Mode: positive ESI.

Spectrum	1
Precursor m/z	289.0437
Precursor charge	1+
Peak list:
209.1173 ... 100 [C12H17O3+ (HBr lost)]; 131.0856 ... 95 [C10H11+]; 149.0963 ... 81 [C10H13O+]
191.1068 ... 46 [C12H15O2+ (H3BrO lost)]; 145.1013 ... 30; 121.0649 ... 26 [C8H9O+]
163.1119 ... 25 [C11H15O+]; 107.0856 ... 23 [C8H11+]; 121.1012 ... 14 [C9H13+]
93.0700 ... 14 [C7H9+]; 79.0545 ... 11 [C6H7+]; 105.0700 ... 11 [C8H9+]
153.0548 ... 8 [C8H9O3+]; 135.0805 ... 7 [C9H11O+]; 229.0226 ... 6 [C10H14BrO+ (C2H4O2 lost)]
91.0543 ... 6 [C7H7+]; 289.0440 ... 6 [precursor]; 119.0856 ... 6 [C9H11+]
ID: Likely formula C12H17BrO3 ([M+H]+, ion C12H18BrO3+). Estimated probability 0.97. Retention 8.4 min.

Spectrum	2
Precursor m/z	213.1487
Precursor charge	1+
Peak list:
141.0911 ... 100 [C8H13O2+ (C4H8O lost)]; 99.0806 ... 38 [C6H11O+]; 167.1067 ... 23 [C10H15O2+ (C2H6O lost)]
121.1013 ... 21 [C9H13+ (C3H8O3 lost)]; 93.0699 ... 20 [C7H9+]; 167.0704 ... 20
135.1171 ... 18 [C10H15+ (C2H6O3 lost)]; 111.0806 ... 15 [C7H11O+]; 195.1378 ... 15 [C12H19O2+ (H2O lost)]
163.1122 ... 13 [C11H15O+ (CH6O2 lost)]; 149.0599 ... 13; 81.0701 ... 12 [C6H9+]
88.0758 ... 12; 121.0650 ... 12; 109.0649 ... 11 [C7H9O+]
181.1226 ... 11 [C11H17O2+ (CH4O lost)]; 125.0962 ... 11 [C8H13O+ (C4H8O2 lost)]; 83.0858 ... 11 [C6H11+]
ID: The ion is C12H21O3+. Estimated probability 1.00. Retention 8.6 min.

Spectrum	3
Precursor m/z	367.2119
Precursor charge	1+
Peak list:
139.0755 ... 100 [C8H11O2+]; 171.1018 ... 77 [C9H15O3+]; 111.0806 ... 38 [C7H11O+]
93.0700 ... 18 [C7H9+]; 95.0493 ... 14 [C6H7O+]; 95.0856 ... 12 [C7H11+]
97.0650 ... 9 [C6H9O+]; 83.0858 ... 7 [C6H11+]; 109.0650 ... 6 [C7H9O+]
125.0964 ... 6 [C8H13O+]; 121.0650 ... 6 [C8H9O+]; 145.1014 ... 5
81.0702 ... 4 [C6H9+]; 243.1383 ... 4; 219.1383 ... 3
119.0856 ... 3; 115.0756 ... 3; 159.1175 ... 3
ID: The ion is C20H31O6+. Estimated probability 1.00. Retention 8.6 min.

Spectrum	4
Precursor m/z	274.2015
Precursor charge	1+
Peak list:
165.1276 ... 100 [C11H17O+]; 147.1170 ... 73 [C11H15+]; 225.1488 ... 52 [C13H21O3+ (CH7NO lost)]
151.1119 ... 33; 193.1225 ... 33 [C12H17O2+ (C2H11NO2 lost)]; 93.0700 ... 28 [C7H9+]
149.1327 ... 25 [C11H17+]; 211.1330 ... 10 [C12H19O3+ (C2H9NO lost)]; 133.1013 ... 8
207.1383 ... 5 [C13H19O2+ (CH9NO2 lost)]; 175.1119 ... 5 [C12H15O+ (C2H13NO3 lost)]; 119.0856 ... 3
105.0700 ... 3; 91.0543 ... 3; 107.0856 ... 2
137.0963 ... 2
ID: Likely formula C14H24O4 ([M+NH4]+, ion C14H28NO4+). Estimated probability 0.99. Retention 8.1 min.

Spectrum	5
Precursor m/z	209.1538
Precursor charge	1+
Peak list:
209.1538 ... 100 [precursor]; 149.0963 ... 25 [C10H13O+ (C3H8O lost)]; 131.0857 ... 22 [C10H11+ (C3H10O2 lost)]
153.0912 ... 19 [C9H13O2+ (C4H8 lost)]; 107.0857 ... 14 [C8H11+]; 121.1014 ... 11 [C9H13+ (C4H8O2 lost)]
145.1014 ... 9; 191.1068 ... 9; 93.0701 ... 9 [C7H9+]
149.1327 ... 9 [C11H17+ (C2H4O2 lost)]; 163.1121 ... 8 [C11H15O+ (C2H6O lost)]; 135.0805 ... 8 [C9H11O+ (C4H10O lost)]
191.1433 ... 8 [C13H19O+ (H2O lost)]; 121.0651 ... 8 [C8H9O+ (C5H12O lost)]; 149.0600 ... 8
79.0546 ... 5 [C6H7+]; 91.0542 ... 4 [C7H7+]; 105.0701 ... 4 [C8H9+]
ID: The ion is C13H21O2+. Estimated probability 1.00. Retention 8.7 min.

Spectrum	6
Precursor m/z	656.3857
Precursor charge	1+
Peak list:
99.0442 ... 100 [C5H7O2+]; 89.0599 ... 19 [C4H9O2+]; 133.0861 ... 18
99.0806 ... 6 [C6H11O+]; 401.2167 ... 6; 143.0704 ... 6 [C7H11O3+]
87.0443 ... 4; 391.2312 ... 4; 81.0702 ... 3
237.1494 ... 3; 231.1222 ... 3; 151.1115 ... 3
177.1125 ... 2; 225.1492 ... 2
ID: Likely formula C30H54O14 ([M+NH4]+, ion C30H58NO14+). Estimated probability 0.99. Retention 8.2 min.

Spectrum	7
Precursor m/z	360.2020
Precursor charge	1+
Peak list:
167.1069 ... 100 [C10H15O2+]; 223.1330 ... 93 [C13H19O3+]; 149.0963 ... 56 [C10H13O+]
191.1069 ... 38 [C12H15O2+]; 131.0857 ... 28 [C10H11+]; 145.1013 ... 23
163.1120 ... 23 [C11H15O+]; 241.1437 ... 23 [C13H21O4+]; 209.1168 ... 19 [C12H17O3+]
205.1226 ... 19; 283.1542 ... 17 [C15H23O5+ (C2H7NO2 lost)]; 311.1523 ... 12
227.1275 ... 12 [C12H19O4+]; 251.0919 ... 12; 279.1231 ... 11 [C15H19O5+ (C2H11NO2 lost)]
115.0391 ... 11 [C5H7O3+]; 119.0856 ... 8 [C9H11+]; 251.1265 ... 8
ID: Likely formula C17H26O7 ([M+NH4]+, ion C17H30NO7+). Estimated probability 0.97. Retention 8.3 min.

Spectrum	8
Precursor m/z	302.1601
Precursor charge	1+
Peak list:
221.1174 ... 100 [C13H17O3+ (CH7NO3 lost)]; 147.0806 ... 86 [C10H11O+]; 161.0963 ... 83 [C11H13O+]
285.1334 ... 77 [C14H21O6+ (NH3 lost)]; 193.1225 ... 71 [C12H17O2+]; 179.1068 ... 51 [C11H15O2+]
119.0856 ... 35 [C9H11+]; 189.0911 ... 34 [C12H13O2+]; 133.1013 ... 34
165.0912 ... 26 [C10H13O2+]; 225.1121 ... 23 [C12H17O4+ (C2H7NO2 lost)]; 143.0856 ... 17 [C11H11+]
193.0862 ... 14 [C11H13O3+]; 181.1223 ... 14 [C11H17O2+]; 127.0754 ... 13 [C7H11O2+]
235.0967 ... 13 [C13H15O4+ (CH9NO2 lost)]; 207.1014 ... 12 [C12H15O3+ (C2H9NO3 lost)]; 221.0846 ... 11
ID: Likely formula C14H20O6 ([M+NH4]+, ion C14H24NO6+). Estimated probability 0.99. Retention 8.9 min.

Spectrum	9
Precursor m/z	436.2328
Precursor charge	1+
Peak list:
99.0442 ... 100 [C5H7O2+]; 401.1958 ... 72 [C23H29O6+ (H2O + NH3 lost)]; 419.2096 ... 47
387.1831 ... 31; 341.1748 ... 30 [C21H25O4+ (C2H9NO3 lost)]; 373.2019 ... 30 [C22H29O5+ (CH5NO2 lost)]
107.0856 ... 29 [C8H11+]; 119.0854 ... 29 [C9H11+]; 145.1013 ... 25
369.1703 ... 24 [C22H25O5+ (CH9NO2 lost)]; 133.1013 ... 22; 105.0699 ... 22 [C8H9+]
383.1834 ... 22; 355.1907 ... 21 [C22H27O4+ (CH7NO3 lost)]; 109.0649 ... 21 [C7H9O+]
93.0700 ... 20 [C7H9+]; 161.0963 ... 19 [C11H13O+]; 149.0963 ... 19 [C10H13O+]
ID: Likely formula C23H30O7 ([M+NH4]+, ion C23H34NO7+). Estimated probability 0.91. Retention 8.2 min.

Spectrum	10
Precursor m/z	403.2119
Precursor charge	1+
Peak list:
219.1383 ... 100 [C14H19O2+]; 243.1383 ... 50 [C16H19O2+]; 187.0756 ... 35 [C12H11O2+]
177.0912 ... 24 [C11H13O2+]; 367.1905 ... 14 [C23H27O4+ (2 H2O lost)]; 403.2122 ... 9 [precursor]
229.1229 ... 8 [C15H17O2+]; 163.0755 ... 7 [C10H11O2+]; 385.2003 ... 7 [C23H29O5+ (H2O lost)]
241.1228 ... 6 [C16H17O2+]; 307.1685 ... 5; 167.0706 ... 4 [C9H11O3+]
231.1386 ... 4 [C15H19O2+]; 228.1147 ... 4; 191.1070 ... 4
109.0649 ... 4; 93.0700 ... 4; 107.0858 ... 3
ID: The ion is C23H31O6+. Estimated probability 1.00. Retention 8.5 min.

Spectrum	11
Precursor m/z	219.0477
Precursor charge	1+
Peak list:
141.0006 ... 100 [C6H5O2S+ from *S(=O)(=O)c1ccccc1]; 95.0493 ... 95 [C6H7O+]; 219.0478 ... 83 [precursor]
177.0912 ... 17; 77.0389 ... 16 [C6H5+ phenyl]; 105.0449 ... 14
101.0600 ... 12; 159.1169 ... 11; 159.0808 ... 10 [C11H11O+ (COS lost)]
145.1013 ... 8; 131.0858 ... 7 [C10H11+ (C2O2S lost)]; 201.1278 ... 7
173.1327 ... 6; 191.1064 ... 5; 117.0699 ... 5 [C9H9+]
145.0650 ... 4 [C10H9O+ (C2H2OS lost)]; 163.0757 ... 4; 105.0699 ... 4 [C8H9+]
ID: C12H10O2S, seen as [M+H]+; assigned to Diphenylsulfone, O=S(=O)(c1ccccc1)c1ccccc1. Likely class: Benzene and substituted derivatives. Estimated probability 0.92. Retention 8.5 min.
Structure candidates for C12H10O2S [M+H]+, most likely first: Diphenylsulfone, O=S(=O)(c1ccccc1)c1ccccc1, p=0.92; something else, p=0.08

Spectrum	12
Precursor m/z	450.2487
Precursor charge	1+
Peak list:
223.0967 ... 100 [C12H15O4+]; 135.0806 ... 16 [C9H11O+]; 163.0757 ... 15 [C10H11O2+]
159.0806 ... 15 [C11H11O+]; 213.1123 ... 10 [C11H17O4+]; 177.0910 ... 9 [C11H13O2+]
415.2127 ... 9 [C24H31O6+ (H2O + NH3 lost)]; 205.0865 ... 9 [C12H13O3+]; 107.0857 ... 8 [C8H11+]
149.0599 ... 7 [C9H9O2+]; 131.0856 ... 7 [C10H11+]; 355.1909 ... 7 [C22H27O4+ (C2H9NO3 lost)]
149.0962 ... 6 [C10H13O+]; 433.2282 ... 6; 133.1015 ... 6
93.0701 ... 6 [C7H9+]; 111.0805 ... 6 [C7H11O+]; 121.0649 ... 5 [C8H9O+]
ID: Likely formula C24H32O7 ([M+NH4]+, ion C24H36NO7+). Estimated probability 0.96. Retention 8.7 min.

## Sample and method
Source given for the study: Ocean Environmental Samples
Acquired on: Q Exactive
Sample metadata: setting: ocean, CCE P2107 cruise; method: Q Exactive
Project: 220420 CCEP2107JA EnvMetabOrbi
